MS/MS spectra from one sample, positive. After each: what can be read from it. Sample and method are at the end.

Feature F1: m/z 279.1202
  (279.1205,100) [C13H20NaO5+ precursor]
  (149.0234,16) [C8H5O3+]
  (191.1042,12) [C10H16NaO2+ loss of C3H4O3]
  (219.0570,7)
  (80.9482,4)
  (233.1147,4) [C12H18NaO3+ loss of CH2O2]
  (262.1367,1)
  (91.0550,1) [C7H7+]
  (163.1121,1) [C11H15O+]
  (261.1089,1)
  (261.1487,1)
  (84.8755,1)
Assignment: Likely formula C13H20O5 ([M+Na]+, ion C13H20NaO5+). Another ion of the same compound would help confirm this. tR 5.1 min.

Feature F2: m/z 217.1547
  (217.1546,100) [C10H21N2O3+ precursor]
  (156.1383,54) [C9H18NO+ loss of CH3NO2]
  (128.1435,33) [C8H18N+ loss of C2H3NO3]
  (89.0350,25) [C2H5N2O2+]
  (155.0703,23)
  (87.0559,19) [C3H7N2O+]
  (173.0807,17)
  (95.0860,16) [C7H11+]
  (85.1017,14) [C6H13+]
  (85.0401,14) [C3H5N2O+]
  (113.0963,14) [C7H13O+]
  (111.0441,13) [C6H7O2+]
  (139.1120,11) [C9H15O+ loss of CH6N2O2]
  (79.0547,9) [C6H7+]
  (121.1015,9) [C9H13+ loss of CH8N2O3]
  (83.0497,8) [C5H7O+]
  (93.0702,8) [C7H9+]
  (157.1220,8) [C9H17O2+ loss of CH4N2O]
  (138.1278,6) [C9H16N+ loss of CH5NO3]
  (81.0705,5) [C6H9+]
  (129.0542,4) [C6H9O3+ loss of C4H12N2]
  (80.9484,4)
Assignment: Likely formula C10H20N2O3 ([M+H]+, ion C10H21N2O3+). tR 4.9 min.

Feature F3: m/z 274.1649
  (239.1277,100) [C13H19O4+ loss of H2O + NH3]
  (193.1224,80) [C12H17O2+ loss of CH7NO3]
  (221.1172,54) [C13H17O3+ loss of 2 H2O + NH3]
  (113.0600,50) [C6H9O2+]
  (111.0808,46) [C7H11O+]
  (257.1382,41) [C13H21O5+ loss of NH3]
  (211.1329,40) [C12H19O3+ loss of CH5NO2]
  (101.0602,35) [C5H9O2+]
  (111.0444,34) [C6H7O2+]
  (175.1118,22) [C12H15O+ loss of CH9NO4]
  (203.1068,16) [C13H15O2+ loss of H9NO3]
  (151.1118,15) [C10H15O+]
  (109.0651,14) [C7H9O+]
  (147.1168,11) [C11H15+]
  (169.1222,10) [C10H17O2+]
  (232.9277,10)
  (274.1609,9)
  (183.1380,7) [C11H19O2+ loss of C2H5NO3]
  (165.1273,7) [C11H17O+]
  (250.9394,5)
  (183.1019,5) [C10H15O3+ loss of C3H9NO2]
  (123.1173,4)
Assignment: The ion is C13H24NO5+. tR 5.0 min.

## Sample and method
Organism or sample type: Pseudo-nitzschia cuspidata
MS platform: Q Exactive
Study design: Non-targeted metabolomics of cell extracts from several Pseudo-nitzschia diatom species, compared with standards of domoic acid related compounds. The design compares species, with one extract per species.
Extract: 20% methanol
Method: Q Exactive, positive mode, top5 DDA
Material: cell extract
Title: Pseudonitzschia Cell Extracts 191228
Keywords: Pseudo-Nitzschia, Metabolomics, GNPS
Accession: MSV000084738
